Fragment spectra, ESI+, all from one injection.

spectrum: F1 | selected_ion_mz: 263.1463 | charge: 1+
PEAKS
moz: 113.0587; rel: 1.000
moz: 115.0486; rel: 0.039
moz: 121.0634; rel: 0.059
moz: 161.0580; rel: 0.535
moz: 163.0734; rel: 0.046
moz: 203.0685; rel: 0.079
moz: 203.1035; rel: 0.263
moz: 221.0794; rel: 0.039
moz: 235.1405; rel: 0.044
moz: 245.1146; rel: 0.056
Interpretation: Ion C12H23O6+, likely [M+H]+ of C12H22O6; structure open. tR 2.5 min.
Chance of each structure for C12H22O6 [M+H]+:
- CC=CC(=O)OCCOCCOCCOCCO (0.22)
- O=C(OCCOCCOCCOCCO)C1CC1 (in silico) (0.13)
- C=C(C)C(=O)OCCOCCOCCOCCO (0.08)
- none of these (0.57)
Peak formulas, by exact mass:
- 163.0734 C10H11O2+ (loss of C2H12O4)
- 161.0580 C10H9O2+ (loss of C2H14O4)
- 121.0634 C8H9O+ (loss of C4H14O5)
- 113.0587 C6H9O2+ (loss of C6H14O4)

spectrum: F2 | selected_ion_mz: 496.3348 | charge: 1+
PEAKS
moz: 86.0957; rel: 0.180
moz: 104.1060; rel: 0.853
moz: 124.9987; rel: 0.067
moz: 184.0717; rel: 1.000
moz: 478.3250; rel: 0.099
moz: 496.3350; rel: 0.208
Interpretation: The ion is C24H51NO7P+. Class: Glycerophospholipids. tR 5.0 min.
Peak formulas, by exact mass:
- 496.3350 C24H51NO7P+ precursor
- 478.3250 C24H49NO6P+ (loss of H2O)
- 184.0717 C5H15NO4P+
- 124.9987 C2H6O4P+
- 104.1060 C5H14NO+
- 86.0957 C5H12N+

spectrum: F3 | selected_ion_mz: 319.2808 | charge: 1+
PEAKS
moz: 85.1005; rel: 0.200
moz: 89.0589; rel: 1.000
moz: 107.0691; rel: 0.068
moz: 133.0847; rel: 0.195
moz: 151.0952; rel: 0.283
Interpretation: Ion C18H39O4+, likely [M+H]+ of C18H38O4; structure open. Class: Organooxygen compounds. tR 5.8 min.
Chance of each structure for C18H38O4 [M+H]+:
- Triethylene Glycol Monododecyl Ether, CCCCCCCCCCCCOCCOCCOCCO (0.30)
- none of these (0.70)
Peak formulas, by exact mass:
- 151.0952 C6H15O4+ (loss of C12H24)
- 107.0691 C4H11O3+
- 85.1005 C6H13+

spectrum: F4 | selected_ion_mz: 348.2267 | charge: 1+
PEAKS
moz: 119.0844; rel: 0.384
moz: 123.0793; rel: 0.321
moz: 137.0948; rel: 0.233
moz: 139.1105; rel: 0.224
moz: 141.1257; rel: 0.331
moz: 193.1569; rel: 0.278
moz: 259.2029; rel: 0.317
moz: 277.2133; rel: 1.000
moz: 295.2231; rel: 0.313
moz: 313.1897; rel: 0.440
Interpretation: Level 4: C19H29N3O3 | [M+H]+. tR 5.9 min.
Peak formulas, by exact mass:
- 313.1897 C19H25N2O2+ (loss of H2O + NH3)
- 295.2231 C16H29N3O2+•
- 277.2133 C18H29O2+ (loss of CHN3O)
- 259.2029 C18H27O+ (loss of CH3N3O2)
- 193.1569 C13H21O+ (loss of C6H9N3O2)
- 141.1257 C9H17O+
- 139.1105 C9H15O+
- 137.0948 C9H13O+
- 123.0793 C8H11O+
- 119.0844 C9H11+

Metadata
Sample origin: Homo sapiens
Instrument: Q Exactive
Preparation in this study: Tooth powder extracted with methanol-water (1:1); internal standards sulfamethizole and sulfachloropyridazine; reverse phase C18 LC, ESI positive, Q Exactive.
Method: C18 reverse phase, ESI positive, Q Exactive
Extract: methanol-water (1:1)
Clinical group: no disease reported
Material: tooth powder
Dataset: phase2 1000 teeth
MassIVE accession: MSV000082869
